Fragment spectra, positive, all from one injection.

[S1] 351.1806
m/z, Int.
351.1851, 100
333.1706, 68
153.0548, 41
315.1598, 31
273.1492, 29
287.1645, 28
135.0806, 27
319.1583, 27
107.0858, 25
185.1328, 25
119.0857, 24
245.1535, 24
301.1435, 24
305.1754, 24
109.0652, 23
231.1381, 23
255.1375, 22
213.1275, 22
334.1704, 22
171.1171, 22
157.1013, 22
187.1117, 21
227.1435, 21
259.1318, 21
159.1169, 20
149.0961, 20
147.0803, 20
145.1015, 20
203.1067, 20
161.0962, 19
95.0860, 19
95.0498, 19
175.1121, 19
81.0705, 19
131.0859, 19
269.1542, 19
No confident match or formula. Retention 6.7 min.

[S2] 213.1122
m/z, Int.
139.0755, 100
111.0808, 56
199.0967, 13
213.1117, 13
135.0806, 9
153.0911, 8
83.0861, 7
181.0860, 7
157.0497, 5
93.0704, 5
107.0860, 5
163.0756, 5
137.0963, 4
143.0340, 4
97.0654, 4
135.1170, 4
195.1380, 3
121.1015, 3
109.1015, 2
Composition C11H17O4+; not identified further. Confidence 0.99. Retention 6.7 min.
Assigned peaks: 83.0861 C6H11+ (C5H6O4 lost) | 93.0704 C7H9+ (C4H8O4 lost) | 107.0860 C8H11+ (C3H6O4 lost) | 111.0808 C7H11O+ (C4H6O3 lost) | 135.0806 C9H11O+ (C2H6O3 lost) | 137.0963 C9H13O+ (C2H4O3 lost) | 139.0755 C8H11O2+ (C3H6O2 lost) | 153.0911 C9H13O2+ (C2H4O2 lost) | 157.0497 C7H9O4+ (C4H8 lost) | 163.0756 C10H11O2+ (CH6O2 lost) | 181.0860 C10H13O3+ (CH4O lost) | 199.0967 C10H15O4+ (CH2 lost) | 213.1117 precursor

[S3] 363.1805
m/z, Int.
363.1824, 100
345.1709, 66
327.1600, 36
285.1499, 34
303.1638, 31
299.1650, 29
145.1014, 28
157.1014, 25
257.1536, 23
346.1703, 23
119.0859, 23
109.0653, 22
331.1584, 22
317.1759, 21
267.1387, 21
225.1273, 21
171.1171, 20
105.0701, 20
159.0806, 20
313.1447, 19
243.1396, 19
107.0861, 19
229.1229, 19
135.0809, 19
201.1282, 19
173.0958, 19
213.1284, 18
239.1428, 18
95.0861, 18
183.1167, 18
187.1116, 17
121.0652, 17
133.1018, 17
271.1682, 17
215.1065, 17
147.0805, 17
Composition C20H27O6+; not identified further. Confidence 1.00. Retention 6.7 min.
Assigned peaks: 95.0861 C7H11+ | 105.0701 C8H9+ | 107.0861 C8H11+ | 109.0653 C7H9O+ | 119.0859 C9H11+ | 121.0652 C8H9O+ | 135.0809 C9H11O+ | 147.0805 C10H11O+ | 157.1014 C12H13+ | 159.0806 C11H11O+ | 171.1171 C13H15+ (C7H12O6 lost) | 173.0958 C12H13O+ (C8H14O5 lost) | 183.1167 C14H15+ (C6H12O6 lost) | 187.1116 C13H15O+ (C7H12O5 lost) | 201.1282 C14H17O+ (C6H10O5 lost) | 213.1284 C15H17O+ (C5H10O5 lost) | 215.1065 C14H15O2+ (C6H12O4 lost) | 225.1273 C16H17O+ (C4H10O5 lost) | 229.1229 C15H17O2+ (C5H10O4 lost) | 243.1396 C16H19O2+ (C4H8O4 lost) | 257.1536 C17H21O2+ (C3H6O4 lost) | 267.1387 C18H19O2+ (C2H8O4 lost) | 285.1499 C18H21O3+ (C2H6O3 lost) | 299.1650 C19H23O3+ (CH2O2 + H2O lost) | 313.1447 C19H21O4+ (CH6O2 lost) | 317.1759 C19H25O4+ (CH2O2 lost) | 327.1600 C20H23O4+ (2 H2O lost) | 345.1709 C20H25O5+ (H2O lost) | 363.1824 precursor

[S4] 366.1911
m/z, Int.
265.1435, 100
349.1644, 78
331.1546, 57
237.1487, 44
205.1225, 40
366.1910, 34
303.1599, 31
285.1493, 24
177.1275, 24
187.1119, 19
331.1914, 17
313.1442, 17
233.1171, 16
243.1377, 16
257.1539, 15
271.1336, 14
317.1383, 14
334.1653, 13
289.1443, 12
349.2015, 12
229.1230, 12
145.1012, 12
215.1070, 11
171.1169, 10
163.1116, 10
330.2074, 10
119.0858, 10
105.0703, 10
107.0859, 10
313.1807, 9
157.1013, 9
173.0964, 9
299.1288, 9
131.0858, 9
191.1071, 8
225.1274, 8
Ion C19H28NO6+, likely [M+NH4]+ of C19H24O6; structure open. Confidence 0.99. Retention 6.7 min.
Assigned peaks: 105.0703 C8H9+ | 107.0859 C8H11+ | 119.0858 C9H11+ | 131.0858 C10H11+ | 157.1013 C12H13+ | 163.1116 C11H15O+ | 171.1169 C13H15+ (C6H13NO6 lost) | 173.0964 C12H13O+ (C7H15NO5 lost) | 177.1275 C12H17O+ (C7H11NO5 lost) | 187.1119 C13H15O+ (C6H13NO5 lost) | 191.1071 C12H15O2+ (C7H13NO4 lost) | 205.1225 C13H17O2+ (C6H11NO4 lost) | 215.1070 C14H15O2+ (C5H13NO4 lost) | 225.1274 C16H17O+ (C3H11NO5 lost) | 229.1230 C15H17O2+ (C4H11NO4 lost) | 233.1171 C14H17O3+ (C5H11NO3 lost) | 237.1487 C14H21O3+ (C5H7NO3 lost) | 257.1539 C17H21O2+ (C2H7NO4 lost) | 265.1435 C15H21O4+ (C4H7NO2 lost) | 271.1336 C17H19O3+ (C2H9NO3 lost) | 285.1493 C18H21O3+ (CH7NO3 lost) | 289.1443 C17H21O4+ (C2H7NO2 lost) | 299.1288 C18H19O4+ (CH9NO2 lost) | 303.1599 C18H23O4+ (CH5NO2 lost) | 313.1442 C19H21O4+ (2 H2O + NH3 lost) | 317.1383 C18H21O5+ (CH7NO lost) | 331.1546 C19H23O5+ (H2O + NH3 lost) | 334.1653 C18H24NO5+ (CH4O lost) | 366.1910 precursor

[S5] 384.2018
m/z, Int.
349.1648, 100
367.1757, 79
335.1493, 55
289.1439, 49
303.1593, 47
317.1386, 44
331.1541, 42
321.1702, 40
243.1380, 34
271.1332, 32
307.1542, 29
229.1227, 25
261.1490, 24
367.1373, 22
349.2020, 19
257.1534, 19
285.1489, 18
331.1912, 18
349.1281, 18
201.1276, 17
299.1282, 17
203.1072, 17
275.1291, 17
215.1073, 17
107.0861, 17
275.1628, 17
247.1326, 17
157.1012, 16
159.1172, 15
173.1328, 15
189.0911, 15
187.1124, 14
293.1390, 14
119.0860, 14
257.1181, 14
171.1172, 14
Ion C19H30NO7+, likely [M+NH4]+ of C19H26O7; structure open. Confidence 0.95. Retention 6.7 min.
Assigned peaks: 107.0861 C8H11+ | 119.0860 C9H11+ | 157.1012 C12H13+ | 159.1172 C12H15+ | 171.1172 C13H15+ | 173.1328 C13H17+ | 187.1124 C13H15O+ (C6H15NO6 lost) | 189.0911 C12H13O2+ (C7H17NO5 lost) | 201.1276 C14H17O+ (C5H13NO6 lost) | 203.1072 C13H15O2+ (C6H15NO5 lost) | 243.1380 C16H19O2+ (C3H11NO5 lost) | 257.1181 C16H17O3+ (C3H13NO4 lost) | 261.1490 C16H21O3+ (C3H9NO4 lost) | 271.1332 C17H19O3+ (C2H11NO4 lost) | 275.1291 C16H19O4+ (C3H11NO3 lost) | 285.1489 C18H21O3+ (CH9NO4 lost) | 289.1439 C17H21O4+ (C2H9NO3 lost) | 293.1390 C16H21O5+ (C3H9NO2 lost) | 299.1282 C18H19O4+ (CH11NO3 lost) | 303.1593 C18H23O4+ (CH7NO3 lost) | 307.1542 C17H23O5+ (C2H7NO2 lost) | 317.1386 C18H21O5+ (CH9NO2 lost) | 321.1702 C18H25O5+ (CH5NO2 lost) | 331.1541 C19H23O5+ (2 H2O + NH3 lost) | 335.1493 C18H23O6+ (CH7NO lost) | 349.1648 C19H25O6+ (H2O + NH3 lost) | 367.1757 C19H27O7+ (NH3 lost)

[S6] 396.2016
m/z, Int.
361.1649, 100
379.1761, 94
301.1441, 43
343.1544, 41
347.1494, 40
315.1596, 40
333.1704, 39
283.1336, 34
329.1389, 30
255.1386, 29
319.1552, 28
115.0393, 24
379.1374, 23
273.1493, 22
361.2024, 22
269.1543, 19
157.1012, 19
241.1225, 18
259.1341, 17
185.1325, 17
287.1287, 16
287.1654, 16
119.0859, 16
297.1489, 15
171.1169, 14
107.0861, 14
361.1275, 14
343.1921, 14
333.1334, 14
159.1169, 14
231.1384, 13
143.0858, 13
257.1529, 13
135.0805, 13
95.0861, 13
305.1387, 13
Ion C20H30NO7+, likely [M+NH4]+ of C20H26O7; structure open. Confidence 0.95. Retention 6.7 min.
Assigned peaks: 95.0861 C7H11+ | 107.0861 C8H11+ | 115.0393 C5H7O3+ | 119.0859 C9H11+ | 135.0805 C9H11O+ | 143.0858 C11H11+ | 157.1012 C12H13+ | 159.1169 C12H15+ | 171.1169 C13H15+ | 185.1325 C14H17+ | 231.1384 C15H19O2+ (C5H11NO5 lost) | 255.1386 C17H19O2+ (C3H11NO5 lost) | 259.1341 C16H19O3+ (C4H11NO4 lost) | 269.1543 C18H21O2+ (C2H9NO5 lost) | 273.1493 C17H21O3+ (C3H9NO4 lost) | 283.1336 C18H19O3+ (C2H11NO4 lost) | 287.1287 C17H19O4+ (C3H11NO3 lost) | 287.1654 C18H23O3+ (C2H7NO4 lost) | 297.1489 C19H21O3+ (CH9NO4 lost) | 301.1441 C18H21O4+ (C2H9NO3 lost) | 305.1387 C17H21O5+ (C3H9NO2 lost) | 315.1596 C19H23O4+ (CH7NO3 lost) | 319.1552 C18H23O5+ (C2H7NO2 lost) | 329.1389 C19H21O5+ (CH9NO2 lost) | 333.1334 C18H21O6+ (C2H9NO lost) | 333.1704 C19H25O5+ (CH5NO2 lost) | 343.1544 C20H23O5+ (2 H2O + NH3 lost) | 347.1494 C19H23O6+ (CH7NO lost) | 361.1649 C20H25O6+ (H2O + NH3 lost) | 379.1761 C20H27O7+ (NH3 lost)

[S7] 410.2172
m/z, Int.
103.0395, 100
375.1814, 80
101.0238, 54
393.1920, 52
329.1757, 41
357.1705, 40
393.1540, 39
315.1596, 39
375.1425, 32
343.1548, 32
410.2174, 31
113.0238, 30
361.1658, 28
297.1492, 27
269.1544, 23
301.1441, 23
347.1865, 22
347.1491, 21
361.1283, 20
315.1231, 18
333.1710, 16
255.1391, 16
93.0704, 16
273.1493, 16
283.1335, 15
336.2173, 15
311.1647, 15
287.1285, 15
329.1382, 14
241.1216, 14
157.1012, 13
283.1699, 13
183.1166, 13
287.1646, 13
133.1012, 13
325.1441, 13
Ion C21H32NO7+, likely [M+NH4]+ of C21H28O7; structure open. Confidence 0.98. Retention 6.7 min.
Assigned peaks: 93.0704 C7H9+ | 101.0238 C4H5O3+ | 103.0395 C4H7O3+ | 113.0238 C5H5O3+ | 157.1012 C12H13+ | 183.1166 C14H15+ | 269.1544 C18H21O2+ (C3H11NO5 lost) | 273.1493 C17H21O3+ (C4H11NO4 lost) | 283.1335 C18H19O3+ (C3H13NO4 lost) | 283.1699 C19H23O2+ (C2H9NO5 lost) | 287.1646 C18H23O3+ (C3H9NO4 lost) | 297.1492 C19H21O3+ (C2H11NO4 lost) | 301.1441 C18H21O4+ (C3H11NO3 lost) | 311.1647 C20H23O3+ (CH9NO4 lost) | 315.1231 C18H19O5+ (C3H13NO2 lost) | 315.1596 C19H23O4+ (C2H9NO3 lost) | 325.1441 C20H21O4+ (CH11NO3 lost) | 329.1757 C20H25O4+ (CH7NO3 lost) | 333.1710 C19H25O5+ (C2H7NO2 lost) | 336.2173 C19H30NO4+ (C2H2O3 lost) | 343.1548 C20H23O5+ (CH9NO2 lost) | 347.1491 C19H23O6+ (C2H9NO lost) | 347.1865 C20H27O5+ (CH5NO2 lost) | 357.1705 C21H25O5+ (2 H2O + NH3 lost) | 361.1658 C20H25O6+ (CH7NO lost) | 375.1814 C21H27O6+ (H2O + NH3 lost) | 393.1920 C21H29O7+ (NH3 lost) | 410.2174 precursor

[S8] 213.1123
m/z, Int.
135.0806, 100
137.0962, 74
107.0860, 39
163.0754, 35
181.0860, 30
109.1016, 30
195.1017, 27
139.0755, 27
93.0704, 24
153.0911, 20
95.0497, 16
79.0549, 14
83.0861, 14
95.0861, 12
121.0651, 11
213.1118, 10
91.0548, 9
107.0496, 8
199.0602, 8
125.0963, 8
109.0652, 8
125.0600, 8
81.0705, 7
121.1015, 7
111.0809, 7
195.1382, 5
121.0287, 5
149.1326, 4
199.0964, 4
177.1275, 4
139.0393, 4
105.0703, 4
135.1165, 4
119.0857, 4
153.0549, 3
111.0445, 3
Composition C11H17O4+; not identified further. Confidence 1.00. Retention 6.8 min.
Assigned peaks: 79.0549 C6H7+ (C5H10O4 lost) | 81.0705 C6H9+ (C5H8O4 lost) | 83.0861 C6H11+ (C5H6O4 lost) | 91.0548 C7H7+ (C4H10O4 lost) | 93.0704 C7H9+ (C4H8O4 lost) | 95.0497 C6H7O+ (C5H10O3 lost) | 95.0861 C7H11+ (C4H6O4 lost) | 107.0496 C7H7O+ (C4H10O3 lost) | 107.0860 C8H11+ (C3H6O4 lost) | 109.0652 C7H9O+ (C4H8O3 lost) | 109.1016 C8H13+ (C3H4O4 lost) | 111.0809 C7H11O+ (C4H6O3 lost) | 121.0651 C8H9O+ (C3H8O3 lost) | 121.1015 C9H13+ (C2H4O4 lost) | 125.0600 C7H9O2+ (C4H8O2 lost) | 125.0963 C8H13O+ (C3H4O3 lost) | 135.0806 C9H11O+ (C2H6O3 lost) | 137.0962 C9H13O+ (C2H4O3 lost) | 139.0755 C8H11O2+ (C3H6O2 lost) | 153.0911 C9H13O2+ (C2H4O2 lost) | 163.0754 C10H11O2+ (CH6O2 lost) | 181.0860 C10H13O3+ (CH4O lost) | 195.1017 C11H15O3+ (H2O lost) | 199.0964 C10H15O4+ (CH2 lost) | 213.1118 precursor

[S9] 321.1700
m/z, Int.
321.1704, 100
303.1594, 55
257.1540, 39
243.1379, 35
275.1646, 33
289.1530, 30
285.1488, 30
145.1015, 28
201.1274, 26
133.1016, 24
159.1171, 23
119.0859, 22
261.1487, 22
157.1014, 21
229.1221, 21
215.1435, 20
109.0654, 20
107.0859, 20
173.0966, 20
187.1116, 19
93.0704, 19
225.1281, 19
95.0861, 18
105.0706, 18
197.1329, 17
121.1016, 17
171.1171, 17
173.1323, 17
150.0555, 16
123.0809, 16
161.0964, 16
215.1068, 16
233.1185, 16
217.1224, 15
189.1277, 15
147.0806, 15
Composition C18H25O5+; not identified further. Confidence 1.00. Retention 6.8 min.
Assigned peaks: 93.0704 C7H9+ | 95.0861 C7H11+ | 105.0706 C8H9+ | 107.0859 C8H11+ | 109.0654 C7H9O+ | 119.0859 C9H11+ | 121.1016 C9H13+ | 123.0809 C8H11O+ (C10H14O4 lost) | 147.0806 C10H11O+ (C8H14O4 lost) | 157.1014 C12H13+ (C6H12O5 lost) | 159.1171 C12H15+ (C6H10O5 lost) | 161.0964 C11H13O+ (C7H12O4 lost) | 171.1171 C13H15+ (C5H10O5 lost) | 173.0966 C12H13O+ (C6H12O4 lost) | 173.1323 C13H17+ (C5H8O5 lost) | 187.1116 C13H15O+ (C5H10O4 lost) | 189.1277 C13H17O+ (C5H8O4 lost) | 197.1329 C15H17+ (C3H8O5 lost) | 201.1274 C14H17O+ (C4H8O4 lost) | 215.1068 C14H15O2+ (C4H10O3 lost) | 215.1435 C15H19O+ (C3H6O4 lost) | 217.1224 C14H17O2+ (C4H8O3 lost) | 225.1281 C16H17O+ (C2H8O4 lost) | 229.1221 C15H17O2+ (C3H8O3 lost) | 233.1185 C14H17O3+ (C4H8O2 lost) | 243.1379 C16H19O2+ (C2H6O3 lost) | 257.1540 C17H21O2+ (CH2O2 + H2O lost) | 261.1487 C16H21O3+ (C2H4O2 lost) | 275.1646 C17H23O3+ (CH2O2 lost) | 285.1488 C18H21O3+ (2 H2O lost) | 303.1594 C18H23O4+ (H2O lost) | 321.1704 precursor

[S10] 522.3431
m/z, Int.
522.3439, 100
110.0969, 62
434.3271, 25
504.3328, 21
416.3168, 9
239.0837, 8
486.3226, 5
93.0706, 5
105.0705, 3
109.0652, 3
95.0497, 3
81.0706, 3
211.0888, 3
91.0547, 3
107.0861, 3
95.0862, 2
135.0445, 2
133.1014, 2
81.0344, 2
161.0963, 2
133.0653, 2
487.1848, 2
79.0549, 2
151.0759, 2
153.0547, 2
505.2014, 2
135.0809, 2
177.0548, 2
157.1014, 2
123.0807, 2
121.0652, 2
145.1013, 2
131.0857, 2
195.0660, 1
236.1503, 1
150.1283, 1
Composition C29H48NO7+; not identified further. Confidence 0.99. Retention 6.8 min.
Assigned peaks: 81.0706 C6H9+ | 91.0547 C7H7+ | 93.0706 C7H9+ | 95.0497 C6H7O+ | 105.0705 C8H9+ | 107.0861 C8H11+ | 109.0652 C7H9O+ | 110.0969 C7H12N+ | 416.3168 C26H42NO3+ (C3H6O4 lost) | 434.3271 C26H44NO4+ (C3H4O3 lost) | 486.3226 C29H44NO5+ (2 H2O lost) | 504.3328 C29H46NO6+ (H2O lost) | 522.3439 precursor

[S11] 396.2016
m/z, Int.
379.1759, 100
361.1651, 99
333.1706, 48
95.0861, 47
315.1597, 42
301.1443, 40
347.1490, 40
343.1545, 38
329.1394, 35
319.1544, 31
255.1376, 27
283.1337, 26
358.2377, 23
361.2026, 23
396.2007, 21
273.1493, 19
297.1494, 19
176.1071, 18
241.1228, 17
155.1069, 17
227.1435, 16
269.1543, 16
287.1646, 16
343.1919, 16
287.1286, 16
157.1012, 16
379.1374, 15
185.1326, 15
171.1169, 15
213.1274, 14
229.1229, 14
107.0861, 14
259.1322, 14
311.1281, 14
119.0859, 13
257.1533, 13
Ion C20H30NO7+, likely [M+NH4]+ of C20H26O7; structure open. Confidence 0.97. Retention 6.8 min.
Assigned peaks: 95.0861 C7H11+ | 107.0861 C8H11+ | 119.0859 C9H11+ | 155.1069 C9H15O2+ | 157.1012 C12H13+ | 171.1169 C13H15+ | 176.1071 C11H14NO+ | 185.1326 C14H17+ | 213.1274 C15H17O+ (C5H13NO6 lost) | 227.1435 C16H19O+ (C4H11NO6 lost) | 229.1229 C15H17O2+ (C5H13NO5 lost) | 269.1543 C18H21O2+ (C2H9NO5 lost) | 273.1493 C17H21O3+ (C3H9NO4 lost) | 283.1337 C18H19O3+ (C2H11NO4 lost) | 287.1286 C17H19O4+ (C3H11NO3 lost) | 287.1646 C18H23O3+ (C2H7NO4 lost) | 297.1494 C19H21O3+ (CH9NO4 lost) | 301.1443 C18H21O4+ (C2H9NO3 lost) | 311.1281 C19H19O4+ (CH11NO3 lost) | 315.1597 C19H23O4+ (CH7NO3 lost) | 319.1544 C18H23O5+ (C2H7NO2 lost) | 329.1394 C19H21O5+ (CH9NO2 lost) | 333.1706 C19H25O5+ (CH5NO2 lost) | 343.1545 C20H23O5+ (2 H2O + NH3 lost) | 347.1490 C19H23O6+ (CH7NO lost) | 361.1651 C20H25O6+ (H2O + NH3 lost) | 379.1759 C20H27O7+ (NH3 lost) | 396.2007 precursor

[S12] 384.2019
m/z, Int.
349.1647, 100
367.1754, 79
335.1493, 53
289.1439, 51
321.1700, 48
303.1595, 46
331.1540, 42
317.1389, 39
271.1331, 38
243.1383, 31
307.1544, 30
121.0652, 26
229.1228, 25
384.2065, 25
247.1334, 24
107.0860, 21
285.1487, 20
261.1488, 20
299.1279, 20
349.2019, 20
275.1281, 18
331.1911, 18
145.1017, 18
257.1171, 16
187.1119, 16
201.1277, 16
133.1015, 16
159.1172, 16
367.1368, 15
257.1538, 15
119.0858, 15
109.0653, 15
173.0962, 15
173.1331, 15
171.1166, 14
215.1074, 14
Ion C19H30NO7+, likely [M+NH4]+ of C19H26O7; structure open. Confidence 0.98. Retention 6.8 min.
Assigned peaks: 107.0860 C8H11+ | 109.0653 C7H9O+ | 119.0858 C9H11+ | 121.0652 C8H9O+ | 159.1172 C12H15+ | 171.1166 C13H15+ | 173.0962 C12H13O+ | 173.1331 C13H17+ | 187.1119 C13H15O+ (C6H15NO6 lost) | 201.1277 C14H17O+ (C5H13NO6 lost) | 243.1383 C16H19O2+ (C3H11NO5 lost) | 247.1334 C15H19O3+ (C4H11NO4 lost) | 257.1171 C16H17O3+ (C3H13NO4 lost) | 257.1538 C17H21O2+ (C2H9NO5 lost) | 261.1488 C16H21O3+ (C3H9NO4 lost) | 271.1331 C17H19O3+ (C2H11NO4 lost) | 275.1281 C16H19O4+ (C3H11NO3 lost) | 285.1487 C18H21O3+ (CH9NO4 lost) | 289.1439 C17H21O4+ (C2H9NO3 lost) | 299.1279 C18H19O4+ (CH11NO3 lost) | 303.1595 C18H23O4+ (CH7NO3 lost) | 307.1544 C17H23O5+ (C2H7NO2 lost) | 317.1389 C18H21O5+ (CH9NO2 lost) | 321.1700 C18H25O5+ (CH5NO2 lost) | 331.1540 C19H23O5+ (2 H2O + NH3 lost) | 335.1493 C18H23O6+ (CH7NO lost) | 349.1647 C19H25O6+ (H2O + NH3 lost) | 367.1754 C19H27O7+ (NH3 lost) | 384.2065 precursor

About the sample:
Source given for the study: environmental samples
Acquired on: Q Exactive
Study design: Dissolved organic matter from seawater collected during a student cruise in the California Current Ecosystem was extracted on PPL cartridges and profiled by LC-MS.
Sample metadata: setting: California Current Ecosystem, open ocean; extract: solid-phase extraction, PPL cartridge; material: seawater dissolved organic matter
Title: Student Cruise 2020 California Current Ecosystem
Keywords: DOM, Ocean, CCE
